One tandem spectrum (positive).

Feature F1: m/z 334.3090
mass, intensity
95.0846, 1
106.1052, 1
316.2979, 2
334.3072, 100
Composition C22H40NO+; not identified further. Estimated probability 0.99. It comes off at 2257 s.
Fragment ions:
- 95.0846 = C7H11+
- 316.2979 = C22H38N+
- 334.3072 = C22H40NO+ (precursor)

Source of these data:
Species: Homo sapiens
Mass spectrometer: LTQ Orbitrap Velos
Material: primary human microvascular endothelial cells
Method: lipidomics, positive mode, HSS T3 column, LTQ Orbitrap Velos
Time: 36 h
Extract: MPLEx chloroform phase (lipids)
Treatment: icMERS-CoV infection
Title: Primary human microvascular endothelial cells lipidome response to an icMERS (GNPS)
Keywords: omics, lipidomics, MERS-CoV
